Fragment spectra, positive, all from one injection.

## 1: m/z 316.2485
(60.0813 m/z, 6) "C3H10N+" / (85.0285 m/z, 100) "C4H5O2+" / (86.0321 m/z, 5) / (95.0856 m/z, 13) "C7H11+" / (97.0649 m/z, 19) "C6H9O+" / (99.0442 m/z, 29) "C5H7O2+" / (99.0805 m/z, 10) "C6H11O+" / (101.0599 m/z, 10) "C5H9O2+" / (107.0858 m/z, 6) "C8H11+" / (109.0651 m/z, 6) "C7H9O+" / (109.1013 m/z, 10) "C8H13+" / (111.0808 m/z, 8) "C7H11O+" / (113.0599 m/z, 10) "C6H9O2+" / (115.0754 m/z, 9) "C6H11O2+" / (121.1017 m/z, 9) "C9H13+" / (123.0807 m/z, 12) / (123.1174 m/z, 6) "C9H15+" / (137.0965 m/z, 8) "C9H13O+" / (157.0858 m/z, 8) "C8H13O3+" / (257.1755 m/z, 8) "C14H25O4+" / (259.1287 m/z, 8) / (316.2484 m/z, 41) "C17H34NO4+ (precursor)"
Call: CAR 10:0, C17H33NO4, [M+H]+; acylcarnitine by its class-specific fragments. Branching and the place of the chain on the backbone are not determined. Observed at 239 s.

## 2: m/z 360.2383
(69.0702 m/z, 26) "C5H9+" / (72.0811 m/z, 42) / (74.0968 m/z, 26) / (81.0700 m/z, 28) "C6H9+" / (95.0856 m/z, 40) "C7H11+" / (97.0649 m/z, 100) "C6H9O+" / (99.0442 m/z, 99) "C5H7O2+" / (99.0805 m/z, 44) "C6H11O+" / (101.0598 m/z, 33) "C5H9O2+" / (107.0857 m/z, 35) "C8H11+" / (109.0650 m/z, 45) "C7H9O+" / (109.1012 m/z, 32) "C8H13+" / (111.0443 m/z, 25) "C6H7O2+" / (111.0806 m/z, 35) "C7H11O+" / (113.0599 m/z, 65) "C6H9O2+" / (115.0755 m/z, 35) "C6H11O2+" / (121.1014 m/z, 44) "C9H13+" / (123.0807 m/z, 94) / (123.1170 m/z, 32) "C9H15+" / (137.0964 m/z, 40) "C9H13O+" / (141.0915 m/z, 30) "C8H13O2+" / (344.2582 m/z, 31)
Call: Composition C18H34NO6+; not identified further. Confidence 0.93. Observed at 239 s.

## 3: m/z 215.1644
(57.0704 m/z, 4) "C4H9+" / (69.0702 m/z, 21) "C5H9+" / (71.0494 m/z, 6) "C4H7O+" / (72.0810 m/z, 4) / (73.0651 m/z, 21) "C4H9O+" / (80.9480 m/z, 54) / (81.0700 m/z, 18) "C6H9+" / (83.0857 m/z, 5) "C6H11+" / (90.9767 m/z, 12) / (95.0856 m/z, 53) "C7H11+" / (97.0650 m/z, 13) "C6H9O+" / (97.1013 m/z, 7) "C7H13+" / (100.1122 m/z, 7) / (109.1014 m/z, 46) "C8H13+" / (111.1171 m/z, 12) "C8H15+" / (123.0806 m/z, 26) / (123.1171 m/z, 4) "C9H15+" / (151.1483 m/z, 100) "C11H19+" / (152.1516 m/z, 13) / (179.1434 m/z, 4) "C12H19O+"
Call: Likely formula C12H22O3 ([M+H]+, ion C12H23O3+). Confidence 0.98. Observed at 239 s.

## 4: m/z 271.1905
(69.0702 m/z, 23) "C5H9+" / (83.0857 m/z, 15) "C6H11+" / (85.0649 m/z, 13) "C5H9O+" / (90.9767 m/z, 14) / (95.0857 m/z, 27) "C7H11+" / (97.0650 m/z, 22) "C6H9O+" / (107.0857 m/z, 23) "C8H11+" / (109.1014 m/z, 88) "C8H13+" / (111.0442 m/z, 12) "C6H7O2+" / (111.0807 m/z, 16) "C7H11O+" / (113.0599 m/z, 17) "C6H9O2+" / (115.0757 m/z, 27) "C6H11O2+" / (119.0859 m/z, 21) "C9H11+" / (121.1014 m/z, 19) "C9H13+" / (133.1015 m/z, 15) "C10H13+" / (135.0808 m/z, 16) "C9H11O+" / (149.1328 m/z, 100) "C11H17+" / (177.1278 m/z, 12) "C12H17O+" / (189.1642 m/z, 31) "C14H21+" / (217.1588 m/z, 24) "C15H21O+" / (235.1694 m/z, 15) "C15H23O2+" / (253.1803 m/z, 18) "C15H25O3+"
Call: Composition C15H27O4+; not identified further. Confidence 1.00. Observed at 240 s.

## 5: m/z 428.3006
(60.0813 m/z, 22) "C3H10N+" / (67.0547 m/z, 6) "C5H7+" / (74.0967 m/z, 8) "C4H12N+" / (81.0701 m/z, 9) "C6H9+" / (85.0286 m/z, 100) "C4H5O2+" / (91.0543 m/z, 6) "C7H7+" / (91.8897 m/z, 6) / (95.0856 m/z, 12) "C7H11+" / (97.0649 m/z, 13) "C6H9O+" / (107.0857 m/z, 9) "C8H11+" / (111.0806 m/z, 6) "C7H11O+" / (113.0600 m/z, 7) "C6H9O2+" / (121.1015 m/z, 23) "C9H13+" / (123.0808 m/z, 14) / (133.1017 m/z, 10) "C10H13+" / (135.0810 m/z, 6) "C9H11O+" / (135.1172 m/z, 11) "C10H15+" / (137.0966 m/z, 15) "C9H13O+" / (144.1022 m/z, 7) "C7H14NO2+" / (231.1747 m/z, 10) "C16H23O+" / (249.1850 m/z, 22) "C16H25O2+" / (428.3011 m/z, 73) "C23H42NO6+ (precursor)"
Call: acylcarnitine; CAR 16:2;O2; C23H41NO6; [M+H]+. Observed at 240 s.

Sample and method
Organism: Mus musculus
Acquired on: Q Exactive
Sample: treatment: mono-colonized with Lactobacillus gasseri; material: feces
Project: Mono-Colonized GF Reporter Mice
